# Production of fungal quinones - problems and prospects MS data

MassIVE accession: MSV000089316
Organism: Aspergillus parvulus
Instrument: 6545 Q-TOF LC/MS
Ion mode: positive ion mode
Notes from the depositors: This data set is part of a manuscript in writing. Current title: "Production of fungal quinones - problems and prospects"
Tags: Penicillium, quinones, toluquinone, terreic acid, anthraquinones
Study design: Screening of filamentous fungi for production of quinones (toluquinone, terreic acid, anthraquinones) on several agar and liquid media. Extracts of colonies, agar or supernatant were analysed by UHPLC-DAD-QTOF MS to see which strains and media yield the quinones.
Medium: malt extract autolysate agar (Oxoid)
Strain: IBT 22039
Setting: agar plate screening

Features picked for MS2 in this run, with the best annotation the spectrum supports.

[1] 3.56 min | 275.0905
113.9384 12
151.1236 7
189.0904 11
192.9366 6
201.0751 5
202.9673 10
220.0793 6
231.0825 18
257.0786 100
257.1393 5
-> No annotation.

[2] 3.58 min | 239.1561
153.0691 19 C12H9+ loss of C4H10N2
154.0648 63 C11H8N+ loss of C5H11N
155.0591 40 C10H7N2+ loss of C6H12
167.0717 74 C12H9N+•
168.0805 100 C12H10N+ loss of C4H9N
169.0864 19
181.0891 21
182.0954 44 C13H12N+ loss of C3H7N
183.0906 31 C12H11N2+ loss of C4H8
192.0794 70
-> Ion formula C16H19N2+; adduct and structure open. Likely class: Ergoline and derivatives.

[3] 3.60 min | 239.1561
72.0796 1 C4H10N+ loss of C12H9N
168.0797 2 C12H10N+ loss of C4H9N
183.0906 11 C12H11N2+ loss of C4H8
184.0974 2 C12H12N2+•
187.0875 2
192.0790 1
198.1273 4 C14H16N+ loss of C2H3N
208.1112 19 C15H14N+ loss of CH5N
210.1265 1 C15H16N+ loss of CH3N
239.1544 100 C16H19N2+ precursor
-> Ion formula C16H19N2+; adduct and structure open.

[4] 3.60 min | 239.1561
168.0809 23
169.0873 17 C12H11N+•
182.0959 30 C13H12N+ loss of C3H7N
183.0912 55 C12H11N2+ loss of C4H8
184.1016 17
198.1274 55 C14H16N+ loss of C2H3N
208.1112 45 C15H14N+ loss of CH5N
210.1275 15 C15H16N+ loss of CH3N
224.1289 14 C15H16N2+•
239.1544 100 C16H19N2+ precursor
-> Ion formula C16H19N2+; adduct and structure open.

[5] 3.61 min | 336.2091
120.0804 33 C8H10N+
130.0639 53 C9H8N+
138.1266 100 C9H16N+ loss of C12H10N2O
144.0794 37 C10H10N+ loss of C11H16N2O
160.1126 26
170.0950 31 C12H12N+ loss of C9H14N2O
275.1532 20 C19H19N2+ loss of C2H7NO
276.1606 19 C19H20N2+•
291.1843 21 C20H23N2+ loss of CH3NO
336.2070 50 C21H26N3O+ precursor
-> C21H26N3O+; most likely C21H25N3O as [M+H]+. No structure assigned.
Candidates for C21H25N3O [M+H]+, with the chance of each: CC1(C)c2[nH]c3ccccc3c2CC23CN4CCCC4(CC21)C(=O)N3 (0.13) | CC1(C)c2[nH]c3ccccc3c2CC23NC(=O)C4(CCCN42)CCC13 (0.05) | other (0.82)

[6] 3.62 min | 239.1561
62.0595 2
156.0797 2 C11H10N+ loss of C5H9N
161.0589 2
171.0906 2 C11H11N2+ loss of C5H8
182.0949 1 C13H12N+ loss of C3H7N
183.0915 19 C12H11N2+ loss of C4H8
198.1277 9 C14H16N+ loss of C2H3N
208.1114 12 C15H14N+ loss of CH5N
210.1293 3
239.1543 100 C16H19N2+ precursor
-> Ion formula C16H19N2+; adduct and structure open.

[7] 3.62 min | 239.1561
72.0787 16
154.0655 11
167.0727 10 C12H9N+•
168.0802 28 C12H10N+ loss of C4H9N
182.0955 10 C13H12N+ loss of C3H7N
183.0900 67 C12H11N2+ loss of C4H8
198.1275 71 C14H16N+ loss of C2H3N
208.1111 100 C15H14N+ loss of CH5N
210.1276 38 C15H16N+ loss of CH3N
239.1542 81 C16H19N2+ precursor
-> Ion formula C16H19N2+; adduct and structure open.

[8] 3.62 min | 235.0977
128.0618 3
157.0624 4
174.0660 8 C11H10O2+•
185.0590 16 C12H9O2+ loss of CH6O2
189.0676 4
202.0614 4
217.0858 73 C13H13O3+ loss of H2O
235.0957 100 C13H15O4+ precursor
-> C13H15O4+; most likely C13H14O4 as [M+H]+. No structure assigned.

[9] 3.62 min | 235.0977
91.0531 15 C7H7+ loss of C6H8O4
103.0525 28
115.0521 28
127.0547 26
128.0607 100 C10H8+•
129.0690 21 C10H9+ loss of C3H6O4
131.0494 29
144.0559 22 C10H8O+•
157.0641 31 C11H9O+ loss of C2H6O3
174.0663 16 C11H10O2+•
-> C13H15O4+; most likely C13H14O4 as [M+H]+. No structure assigned.

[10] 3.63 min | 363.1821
237.1275 37
265.1576 22 C19H21O+ loss of CH6O5
271.1692 100 C18H23O2+ loss of C2H4O4
281.1524 39 C19H21O2+ loss of CH6O4
283.1670 45 C19H23O2+ loss of CH4O4
289.1796 31 C18H25O3+ loss of C2H2O3
299.1644 68
317.1739 56 C19H25O4+ loss of CH2O2
345.1700 48
363.1794 29 C20H27O6+ precursor
-> C20H27O6+; most likely C20H26O6 as [M+H]+. No structure assigned.

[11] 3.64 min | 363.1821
93.0687 64 C7H9+
107.0841 58 C8H11+
131.0852 62 C10H11+
145.1007 100 C11H13+
155.0840 49 C12H11+
159.1168 63 C12H15+
167.0840 69 C13H11+ loss of C7H16O6
169.0999 94 C13H13+ loss of C7H14O6
194.1092 54
209.0942 61
-> C20H27O6+; most likely C20H26O6 as [M+H]+. No structure assigned.

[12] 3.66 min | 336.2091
118.0646 40 C8H8N+
120.0807 88 C8H10N+
130.0639 82 C9H8N+
136.1113 69 C9H14N+
138.1264 98 C9H16N+ loss of C12H10N2O
144.0795 100 C10H10N+ loss of C11H16N2O
225.1375 44 C15H17N2+ loss of C6H9NO
276.1618 68 C19H20N2+•
291.1849 88 C20H23N2+ loss of CH3NO
336.2076 45 C21H26N3O+ precursor
-> C21H26N3O+; most likely C21H25N3O as [M+H]+. No structure assigned.
Candidates for C21H25N3O [M+H]+, with the chance of each: CC1(C)c2[nH]c3ccccc3c2CC23CN4CCCC4(CC21)C(=O)N3 (0.13) | CC1(C)c2[nH]c3ccccc3c2CC23NC(=O)C4(CCCN42)CCC13 (0.05) | other (0.82)

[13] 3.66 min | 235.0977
115.0524 29 C9H7+ loss of C4H8O4
127.0536 76 C10H7+ loss of C3H8O4
128.0610 100 C10H8+•
129.0681 39 C10H9+ loss of C3H6O4
131.0467 28
133.0651 34
157.0642 81 C11H9O+ loss of C2H6O3
159.0436 37 C10H7O2+ loss of C3H8O2
168.0586 29
206.0865 39
-> Ion formula C13H15O4+; adduct and structure open.

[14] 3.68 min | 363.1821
55.0537 52 C4H7+
81.0690 64 C6H9+
91.0536 70 C7H7+
93.0686 69 C7H9+
95.0836 66
107.0843 63 C8H11+
121.0632 100 C8H9O+
149.0953 55 C10H13O+
197.0923 49
199.1114 55 C14H15O+ loss of C6H12O5
-> C20H27O6+; most likely C20H26O6 as [M+H]+. No structure assigned.
Candidates for C20H26O6 [M+H]+, with the chance of each: Enmein, C=C1C(=O)C23CC1CCC2C12COC(O)C1C(C)(C)C(O)CC2OC3=O (0.38) | Nodosin, C=C1C(=O)C23CC1CC(O)C2C12COC(O)C1C(C)(C)CCC2OC3=O (0.11) | other (0.51)

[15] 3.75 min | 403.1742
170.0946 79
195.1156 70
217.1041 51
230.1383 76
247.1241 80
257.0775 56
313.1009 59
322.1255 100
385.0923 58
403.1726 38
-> Not annotated.

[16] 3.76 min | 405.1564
209.0954 49 C15H13O+ loss of C6H12O7
211.1112 100 C15H15O+ loss of C6H10O7
225.1249 71 C16H17O+ loss of C5H8O7
227.1069 46
253.1233 51
255.1384 95
257.1174 78
271.1303 52 C17H19O3+ loss of C4H6O5
283.1315 49 C18H19O3+ loss of C3H6O5
299.1252 43 C18H19O4+ loss of C3H6O4
-> C21H25O8+; most likely C21H24O8 as [M+H]+. No structure assigned.
Candidates for C21H24O8 [M+H]+, with the chance of each: CC(=O)OC1C=CC23OC(=O)C1(C)C2C(C(=O)O)C12CC(=O)C(CO)(CCC13)C2 (0.12) | other (0.88)

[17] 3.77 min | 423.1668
155.0846 68 C12H11+
199.1118 46
209.0947 100 C15H13O+
211.1117 79 C15H15O+
237.1264 48 C17H17O+ loss of C4H10O8
241.1213 65 C16H17O2+ loss of C5H10O7
253.1219 86 C17H17O2+ loss of C4H10O7
255.1380 84 C17H19O2+ loss of C4H8O7
257.1167 91 C16H17O3+ loss of C5H10O6
285.1136 49
-> C21H27O9+; most likely C21H26O9 as [M+H]+. No structure assigned.

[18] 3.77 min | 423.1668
155.0845 100 C12H11+
157.1009 39 C12H13+
169.1001 65 C13H13+
171.1163 35 C13H15+
183.1154 39 C14H15+
195.1157 30 C15H15+
197.0965 53
209.0945 48 C15H13O+
211.1112 82 C15H15O+
225.1277 40
-> C21H27O9+; most likely C21H26O9 as [M+H]+. No structure assigned.

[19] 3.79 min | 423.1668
229.0853 35 C14H13O3+ loss of C7H14O6
241.1214 38 C16H17O2+ loss of C5H10O7
255.1379 33 C17H19O2+ loss of C4H8O7
257.1171 39 C16H17O3+ loss of C5H10O6
299.1280 45
303.1224 36 C17H19O5+ loss of C4H8O4
317.1375 34 C18H21O5+ loss of C3H6O4
327.1218 35 C19H19O5+ loss of C2H8O4
345.1327 31 C19H21O6+ loss of C2H6O3
363.1434 100 C19H23O7+ loss of C2H4O2
-> C21H27O9+; most likely C21H26O9 as [M+H]+. No structure assigned.

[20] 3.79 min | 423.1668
155.0848 58 C12H11+
199.1116 43 C14H15O+
209.0953 66 C15H13O+
211.1113 100 C15H15O+
241.1207 59 C16H17O2+ loss of C5H10O7
253.1217 69 C17H17O2+ loss of C4H10O7
255.1377 97 C17H19O2+ loss of C4H8O7
257.1169 75 C16H17O3+ loss of C5H10O6
271.1323 41 C17H19O3+ loss of C4H8O6
299.1288 50
-> C21H27O9+; most likely C21H26O9 as [M+H]+. No structure assigned.

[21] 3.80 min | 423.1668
143.0849 33 C11H11+
155.0849 100 C12H11+
157.1004 28 C12H13+
169.1003 75 C13H13+
181.1004 57 C14H13+
183.1166 78 C14H15+
193.1001 35 C15H13+
195.1175 34
209.0954 41 C15H13O+
211.1115 74 C15H15O+
-> C21H27O9+; most likely C21H26O9 as [M+H]+. No structure assigned.

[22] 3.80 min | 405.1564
211.1120 82
213.1273 43 C15H17O+ loss of C6H8O7
225.1268 44 C16H17O+ loss of C5H8O7
243.1003 40 C15H15O3+ loss of C6H10O5
253.1217 85 C17H17O2+ loss of C4H8O6
255.1377 100 C17H19O2+ loss of C4H6O6
257.1176 58
271.1310 35 C17H19O3+ loss of C4H6O5
283.1330 45
327.1210 36 C19H19O5+ loss of C2H6O3
-> C21H25O8+; most likely C21H24O8 as [M+H]+. No structure assigned.
Candidates for C21H24O8 [M+H]+, with the chance of each: CC(=O)OC1C=CC23OC(=O)C1(C)C2C(C(=O)O)C12CC(=O)C(CO)(CCC13)C2 (0.12) | other (0.88)

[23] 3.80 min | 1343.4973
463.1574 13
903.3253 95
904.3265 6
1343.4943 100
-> Not annotated.

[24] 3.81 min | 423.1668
229.0856 44 C14H13O3+ loss of C7H14O6
255.1376 45 C17H19O2+ loss of C4H8O7
257.1172 59 C16H17O3+ loss of C5H10O6
271.1314 44 C17H19O3+ loss of C4H8O6
283.1328 37 C18H19O3+ loss of C3H8O6
299.1275 50 C18H19O4+ loss of C3H8O5
317.1389 37
327.1219 40 C19H19O5+ loss of C2H8O4
363.1436 100 C19H23O7+ loss of C2H4O2
405.1538 57 C21H25O8+ loss of H2O
-> C21H27O9+; most likely C21H26O9 as [M+H]+. No structure assigned.

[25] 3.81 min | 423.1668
155.0847 52 C12H11+
209.0947 49 C15H13O+
211.1109 100 C15H15O+
225.1277 32
241.1215 39 C16H17O2+ loss of C5H10O7
253.1214 58 C17H17O2+ loss of C4H10O7
255.1377 61 C17H19O2+ loss of C4H8O7
257.1170 49 C16H17O3+ loss of C5H10O6
271.1317 35 C17H19O3+ loss of C4H8O6
299.1281 37
-> C21H27O9+; most likely C21H26O9 as [M+H]+. No structure assigned.

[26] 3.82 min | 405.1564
195.1160 34 C15H15+
209.0949 33 C15H13O+ loss of C6H12O7
211.1114 68 C15H15O+ loss of C6H10O7
239.1060 38 C16H15O2+ loss of C5H10O6
241.1218 54 C16H17O2+ loss of C5H8O6
253.1212 80 C17H17O2+ loss of C4H8O6
255.1376 100 C17H19O2+ loss of C4H6O6
257.1173 34
283.1324 60 C18H19O3+ loss of C3H6O5
301.1418 70 C18H21O4+ loss of C3H4O4
-> C21H25O8+; most likely C21H24O8 as [M+H]+. No structure assigned.
Candidates for C21H24O8 [M+H]+, with the chance of each: CC(=O)OC1C=CC23OC(=O)C1(C)C2C(C(=O)O)C12CC(=O)C(CO)(CCC13)C2 (0.12) | other (0.88)

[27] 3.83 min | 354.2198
208.0752 7 C14H10NO+ loss of C7H18N2O
223.1224 17 C15H15N2+ loss of C6H13NO2
225.1022 7 C14H13N2O+ loss of C7H15NO
251.1180 13
294.1597 100
354.2177 70 C21H28N3O2+ precursor
-> C21H28N3O2+; most likely C21H27N3O2 as [M+H]+. No structure assigned. Likely class: Ergoline and derivatives.
Candidates for C21H27N3O2 [M+H]+, with the chance of each: CC(C)OC(C)NC(=O)C1C=C2c3cccc4[nH]cc(c34)CC2N(C)C1 (in silico) (0.21) | other (0.79)

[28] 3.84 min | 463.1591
357.1687 4 C15H18FN10+ loss of C3F2O2
369.1308 10
383.1481 5
401.1565 100 C16H18FN10O2+ loss of C2F2
419.1662 13 C17H18F3N10+ loss of CO2
445.1446 7 C18H16F3N10O+ loss of H2O
463.1567 31 C18H18F3N10O2+ precursor
-> The ion is best explained as C18H18F3N10O2+.

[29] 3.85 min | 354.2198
44.0485 14 C2H6N+
45.0326 20 C2H5O+
180.0806 34 C13H10N+ loss of C8H18N2O2
192.0799 27 C14H10N+ loss of C7H18N2O2
207.0670 21 C14H9NO+•
207.0905 14 C14H11N2+ loss of C7H17NO2
208.0756 100 C14H10NO+ loss of C7H18N2O
208.0976 26 C14H12N2+•
221.1068 30 C15H13N2+ loss of C6H15NO2
223.1225 59 C15H15N2+ loss of C6H13NO2
-> C21H28N3O2+; most likely C21H27N3O2 as [M+H]+. No structure assigned. Likely class: Ergoline and derivatives.
Candidates for C21H27N3O2 [M+H]+, with the chance of each: CC(C)C(CO)NC(=O)C1C=C2c3cccc4[nH]cc(c34)CC2N(C)C1 (in silico) (0.14) | CC(O)CC(C)NC(=O)C1C=C2c3cccc4[nH]cc(c34)CC2N(C)C1 (in silico) (0.03) | other (0.83)

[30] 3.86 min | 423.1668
143.0846 52 C11H11+
155.0845 100 C12H11+
157.1004 38 C12H13+
169.1002 42 C13H13+
171.1156 47 C13H15+
181.0999 70 C14H13+
183.1163 49 C14H15+
197.0953 50 C14H13O+
211.1120 89
225.1277 35
-> C21H27O9+; most likely C21H26O9 as [M+H]+. No structure assigned.

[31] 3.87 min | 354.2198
197.1073 6 C13H13N2+ loss of C8H15NO2
208.0757 52
221.1070 4 C15H13N2+ loss of C6H15NO2
223.1226 100 C15H15N2+ loss of C6H13NO2
225.1022 14 C14H13N2O+ loss of C7H15NO
251.1178 19 C16H15N2O+ loss of C5H13NO
268.1444 7
294.1598 42
354.2183 7 C21H28N3O2+ precursor
-> C21H28N3O2+; most likely C21H27N3O2 as [M+H]+. No structure assigned. Likely class: Ergoline and derivatives.
Candidates for C21H27N3O2 [M+H]+, with the chance of each: CC(C)OC(C)NC(=O)C1C=C2c3cccc4[nH]cc(c34)CC2N(C)C1 (in silico) (0.12) | CCCOC(C)NC(=O)C1C=C2c3cccc4[nH]cc(c34)CC2N(C)C1 (in silico) (0.06) | other (0.82)

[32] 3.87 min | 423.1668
229.0864 42
243.1004 43 C15H15O3+ loss of C6H12O6
257.1172 42 C16H17O3+ loss of C5H10O6
283.1315 39 C18H19O3+ loss of C3H8O6
299.1286 55
303.1227 38 C17H19O5+ loss of C4H8O4
327.1211 39 C19H19O5+ loss of C2H8O4
363.1431 100 C19H23O7+ loss of C2H4O2
387.1429 42 C21H23O7+ loss of 2 H2O
405.1559 53
-> C21H27O9+; most likely C21H26O9 as [M+H]+. No structure assigned.

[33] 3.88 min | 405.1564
199.1109 49 C14H15O+
211.1104 100 C15H15O+ loss of C6H10O7
225.0904 46 C15H13O2+ loss of C6H12O6
225.1270 59 C16H17O+ loss of C5H8O7
237.1266 40 C17H17O+ loss of C4H8O7
241.1205 51 C16H17O2+ loss of C5H8O6
255.1375 78 C17H19O2+ loss of C4H6O6
297.1477 54 C19H21O3+ loss of C2H4O5
301.1418 64 C18H21O4+ loss of C3H4O4
327.1206 43 C19H19O5+ loss of C2H6O3
-> Ion formula C21H25O8+; adduct and structure open.

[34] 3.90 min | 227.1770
42.0328 13 C2H4N+ loss of C10H19NO2
72.0434 17 C3H6NO+ loss of C9H17NO
86.0957 100 C5H12N+ loss of C7H11NO2
114.0899 22 C6H12NO+ loss of C6H11NO
126.0902 7 C7H12NO+ loss of C5H11NO
141.0455 9
154.1581 9 C10H20N+ loss of C2H3NO2
167.0599 23
182.1527 11 C11H20NO+ loss of CH3NO
198.0199 5
-> C12H23N2O2+; most likely C12H22N2O2 as [M+H]+. No structure assigned. Likely class: Carboxylic acids and derivatives.
Candidates for C12H22N2O2 [M+H]+, with the chance of each: Cyclo(L-leucyl-leucyl), CC(C)CC1NC(=O)C(CC(C)C)NC1=O (0.33) | Cyclo-(Leu-Ile), CCC(C)C1N=C(O)C(CC(C)C)N=C1O (0.10) | cyclo(L-isoleucyl-isoleucyl), CCC(C)C1NC(=O)C(C(C)CC)NC1=O (0.06) | other (0.51)

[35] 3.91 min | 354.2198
208.0758 7
223.1225 21 C15H15N2+ loss of C6H13NO2
225.1012 4 C14H13N2O+ loss of C7H15NO
251.1178 13 C16H15N2O+ loss of C5H13NO
268.1451 4
294.1598 100
354.2176 72 C21H28N3O2+ precursor
-> C21H28N3O2+; most likely C21H27N3O2 as [M+H]+. No structure assigned. Likely class: Ergoline and derivatives.
Candidates for C21H27N3O2 [M+H]+, with the chance of each: CC(C)OC(C)NC(=O)C1C=C2c3cccc4[nH]cc(c34)CC2N(C)C1 (in silico) (0.21) | other (0.79)

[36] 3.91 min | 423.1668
209.0951 45 C15H13O+
211.1128 57
243.1030 57
253.1228 49
255.1375 48 C17H19O2+ loss of C4H8O7
269.1176 48
299.1280 45
303.1227 57 C17H19O5+ loss of C4H8O4
345.1328 48 C19H21O6+ loss of C2H6O3
363.1423 100 C19H23O7+ loss of C2H4O2
-> C21H27O9+; most likely C21H26O9 as [M+H]+. No structure assigned.

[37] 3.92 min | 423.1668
43.0174 39 C2H3O+
105.0688 34 C8H9+
155.0845 100 C12H11+
167.0840 36 C13H11+
169.1010 45 C13H13+
181.1011 68 C14H13+
183.1168 33 C14H15+
197.0970 37
209.0952 38 C15H13O+
211.1116 44 C15H15O+
-> C21H27O9+; most likely C21H26O9 as [M+H]+. No structure assigned.

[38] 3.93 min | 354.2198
223.1225 12 C15H15N2+ loss of C6H13NO2
251.1170 12 C16H15N2O+ loss of C5H13NO
294.1598 100
354.2174 59 C21H28N3O2+ precursor
-> C21H28N3O2+; most likely C21H27N3O2 as [M+H]+. No structure assigned.
Candidates for C21H27N3O2 [M+H]+, with the chance of each: CC(C)OC(C)NC(=O)C1C=C2c3cccc4[nH]cc(c34)CC2N(C)C1 (in silico) (0.21) | other (0.79)
